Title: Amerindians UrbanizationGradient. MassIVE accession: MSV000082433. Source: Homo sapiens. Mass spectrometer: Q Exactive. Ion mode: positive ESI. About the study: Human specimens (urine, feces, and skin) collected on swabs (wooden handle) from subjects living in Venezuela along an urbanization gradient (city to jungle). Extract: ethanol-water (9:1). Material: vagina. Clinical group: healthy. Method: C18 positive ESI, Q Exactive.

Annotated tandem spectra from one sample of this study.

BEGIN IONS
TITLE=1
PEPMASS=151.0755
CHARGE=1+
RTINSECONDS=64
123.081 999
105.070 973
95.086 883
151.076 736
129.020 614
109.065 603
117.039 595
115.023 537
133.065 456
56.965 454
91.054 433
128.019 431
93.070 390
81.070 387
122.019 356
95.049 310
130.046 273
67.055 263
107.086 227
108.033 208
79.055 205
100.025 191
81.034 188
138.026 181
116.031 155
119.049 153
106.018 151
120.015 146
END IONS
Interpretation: Ion formula C9H11O2+; adduct and structure open. (p = 1.00).
Peak assignments: 151.076 = C9H11O2+ precursor; 133.065 = C9H9O+ (H2O lost); 119.049 = C8H7O+ (CH4O lost); 109.065 = C7H9O+ (C2H2O lost); 107.086 = C8H11+ (CO2 lost); 105.070 = C8H9+ (CH2O2 lost); 95.086 = C7H11+ (C2O2 lost); 95.049 = C6H7O+ (C3H4O lost); 93.070 = C7H9+ (C2H2O2 lost); 91.054 = C7H7+ (C2H4O2 lost); 81.070 = C6H9+ (C3H2O2 lost); 81.034 = C5H5O+ (C4H6O lost); 79.055 = C6H7+ (C3H4O2 lost); 67.055 = C5H7+ (C4H4O2 lost)
Candidates for C9H10O2 [M+H]+, with the chance of each: 1-Phenylethyl formate, CC(OC=O)c1ccccc1 10%; bicyclo[4.1.0]hept-2-ene-1,2-dicarbaldehyde, O=CC1=CCCC2CC12C=O 4%; 3-oxatricyclo[5.2.1.02,6]dec-8-en-4-one, O=C1CC2C3C=CC(C3)C2O1 4%; none of these 82%

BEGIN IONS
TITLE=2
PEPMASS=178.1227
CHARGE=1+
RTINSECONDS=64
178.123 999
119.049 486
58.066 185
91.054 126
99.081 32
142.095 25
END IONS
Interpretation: Ion formula C11H16NO+; adduct and structure open. (p = 1.00).
Peak assignments: 178.123 = C11H16NO+ precursor; 119.049 = C8H7O+ (C3H9N lost); 99.081 = C6H11O+ (C5H5N lost); 91.054 = C7H7+ (C4H9NO lost); 58.066 = C3H8N+ (C8H8O lost)
Candidates for C11H16NO [M]+, with the chance of each: (3-formylphenyl)methyl-trimethylazanium, C[N+](C)(C)Cc1cccc(C=O)c1 30%; (2-formylphenyl)methyl-trimethylazanium, C[N+](C)(C)Cc1ccccc1C=O 27%; trimethyl(phenacyl)azanium, C[N+](C)(C)CC(=O)c1ccccc1 16%; (4-formylphenyl)methyl-trimethylazanium, C[N+](C)(C)Cc1ccc(C=O)cc1 4%; none of these 23%

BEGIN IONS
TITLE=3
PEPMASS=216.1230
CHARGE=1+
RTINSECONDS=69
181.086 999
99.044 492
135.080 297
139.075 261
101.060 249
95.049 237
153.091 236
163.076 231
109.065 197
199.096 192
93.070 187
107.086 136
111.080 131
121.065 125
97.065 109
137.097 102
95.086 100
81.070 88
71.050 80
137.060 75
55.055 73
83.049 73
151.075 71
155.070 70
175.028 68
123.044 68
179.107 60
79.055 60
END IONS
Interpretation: Ion C10H18NO4+, likely [M+NH4]+ of C10H14O4; structure open. (p = 0.99).
Peak assignments: 199.096 = C10H15O4+ (NH3 lost); 181.086 = C10H13O3+ (H2O + NH3 lost); 163.076 = C10H11O2+ (2 H2O + NH3 lost); 155.070 = C8H11O3+ (C2H7NO lost); 153.091 = C9H13O2+ (CH5NO2 lost); 151.075 = C9H11O2+ (CH7NO2 lost); 139.075 = C8H11O2+ (C2H7NO2 lost); 137.097 = C9H13O+ (CH5NO3 lost); 137.060 = C8H9O2+ (C2H9NO2 lost); 123.044 = C7H7O2+ (C3H11NO2 lost); 121.065 = C8H9O+ (C2H9NO3 lost); 111.080 = C7H11O+ (C3H7NO3 lost); 109.065 = C7H9O+ (C3H9NO3 lost); 107.086 = C8H11+ (C2H7NO4 lost); 101.060 = C5H9O2+ (C5H9NO2 lost); 99.044 = C5H7O2+ (C5H11NO2 lost); 97.065 = C6H9O+ (C4H9NO3 lost); 95.086 = C7H11+ (C3H7NO4 lost); 95.049 = C6H7O+ (C4H11NO3 lost); 93.070 = C7H9+ (C3H9NO4 lost); 83.049 = C5H7O+ (C5H11NO3 lost); 81.070 = C6H9+ (C4H9NO4 lost); 79.055 = C6H7+ (C4H11NO4 lost); 71.050 = C4H7O+ (C6H11NO3 lost); 55.055 = C4H7+ (C6H11NO4 lost)
Candidates for C10H14O4 [M+NH4]+, with the chance of each: 1-(2-methyl-5-oxooxolan-2-yl)pentane-1,4-dione, CC(=O)CCC(=O)C1(C)CCC(=O)O1 23%; CC1C2OC3(C)CC(=O)C1CC3(O)O2 3%; none of these 74%

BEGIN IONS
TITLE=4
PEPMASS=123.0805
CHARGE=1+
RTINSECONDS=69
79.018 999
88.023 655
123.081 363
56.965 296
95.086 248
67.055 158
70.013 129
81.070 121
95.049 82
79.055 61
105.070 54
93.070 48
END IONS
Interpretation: Ion C8H11O+, likely [M+H]+ of C8H10O; structure open. (p = 0.97).
Peak assignments: 105.070 = C8H9+ (H2O lost); 95.086 = C7H11+ (CO lost); 95.049 = C6H7O+ (C2H4 lost); 93.070 = C7H9+ (CH2O lost); 81.070 = C6H9+ (C2H2O lost); 79.055 = C6H7+ (C2H4O lost); 79.018 = C5H3O+ (C3H8 lost); 67.055 = C5H7+ (C3H4O lost)

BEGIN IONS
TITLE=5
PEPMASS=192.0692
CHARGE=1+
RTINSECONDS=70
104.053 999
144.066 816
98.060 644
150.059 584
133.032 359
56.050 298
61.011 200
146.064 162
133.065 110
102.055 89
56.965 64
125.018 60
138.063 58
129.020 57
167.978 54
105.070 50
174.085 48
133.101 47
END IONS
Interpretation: [M+H]+ of N-acetyl-dl-methionine (C7H13NO3S); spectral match. CSCCC(N=C(C)O)C(=O)O The spectrum does not separate it from CCCC(=O)NC(CS)C(=O)O. Belongs to Organic acids and derivatives / Carboxylic acids and derivatives.
Peak assignments: 150.059 = C5H12NO2S+ (C2H2O lost); 146.064 = C6H12NOS+ (CH2O2 lost); 144.066 = C6H10NO3+ (CH4S lost); 133.032 = C5H9O2S+ (C2H5NO lost); 104.053 = C4H10NS+ (C3H4O3 lost); 102.055 = C4H8NO2+ (C3H6OS lost); 98.060 = C5H8NO+ (C2H6O2S lost); 61.011 = C2H5S+ (C5H9NO3 lost); 56.050 = C3H6N+ (C4H8O3S lost)

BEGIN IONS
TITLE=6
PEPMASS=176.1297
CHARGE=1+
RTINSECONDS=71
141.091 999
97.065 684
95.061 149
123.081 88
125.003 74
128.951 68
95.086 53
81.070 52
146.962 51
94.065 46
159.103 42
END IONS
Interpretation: Ion C8H18NO3+, likely [M+NH4]+ of C8H14O3; structure open. (p = 0.96).
Peak assignments: 159.103 = C8H15O3+ (NH3 lost); 141.091 = C8H13O2+ (H2O + NH3 lost); 97.065 = C6H9O+ (C2H9NO2 lost); 95.086 = C7H11+ (CH7NO3 lost); 81.070 = C6H9+ (C2H9NO3 lost)
Candidates for C8H14O3 [M+NH4]+, with the chance of each: 5-ethyl-5-[(1R)-1-hydroxyethyl]oxolan-2-one, CCC1(C(C)O)CCC(=O)O1 5%; 4-ethyl-5-oxohexanoic acid, CCC(CCC(=O)O)C(C)=O 5%; 6-(1-hydroxyethyl)-5-methyloxan-2-one, CC(O)C1OC(=O)CCC1C 4%; none of these 86%

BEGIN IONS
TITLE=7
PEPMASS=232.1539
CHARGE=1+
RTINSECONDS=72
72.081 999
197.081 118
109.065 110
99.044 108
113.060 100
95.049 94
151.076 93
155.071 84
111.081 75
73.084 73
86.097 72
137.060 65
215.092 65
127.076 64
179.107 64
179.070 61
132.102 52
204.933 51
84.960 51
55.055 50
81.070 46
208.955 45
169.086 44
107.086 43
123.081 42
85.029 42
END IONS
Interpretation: Ion formula C11H22NO4+; adduct and structure open. (p = 0.90).
Peak assignments: 179.107 = C11H15O2+ (2 H2O + NH3 lost); 169.086 = C9H13O3+ (C2H9NO lost); 155.071 = C8H11O3+ (C3H11NO lost); 151.076 = C9H11O2+ (C2H11NO2 lost); 137.060 = C8H9O2+ (C3H13NO2 lost); 127.076 = C7H11O2+ (C4H11NO2 lost); 113.060 = C6H9O2+ (C5H13NO2 lost); 111.081 = C7H11O+ (C4H11NO3 lost); 109.065 = C7H9O+ (C4H13NO3 lost); 107.086 = C8H11+ (C3H11NO4 lost); 99.044 = C5H7O2+ (C6H15NO2 lost); 95.049 = C6H7O+ (C5H15NO3 lost); 85.029 = C4H5O2+ (C7H17NO2 lost); 81.070 = C6H9+ (C5H13NO4 lost); 55.055 = C4H7+ (C7H15NO4 lost)

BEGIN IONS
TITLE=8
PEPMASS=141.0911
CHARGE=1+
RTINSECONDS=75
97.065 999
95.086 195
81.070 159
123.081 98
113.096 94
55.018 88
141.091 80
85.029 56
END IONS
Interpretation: Ion formula C8H13O2+; adduct and structure open. (p = 1.00).
Peak assignments: 141.091 = C8H13O2+ precursor; 113.096 = C7H13O+ (CO lost); 97.065 = C6H9O+ (C2H4O lost); 95.086 = C7H11+ (CH2O2 lost); 85.029 = C4H5O2+ (C4H8 lost); 81.070 = C6H9+ (C2H4O2 lost); 55.018 = C3H3O+ (C5H10O lost)
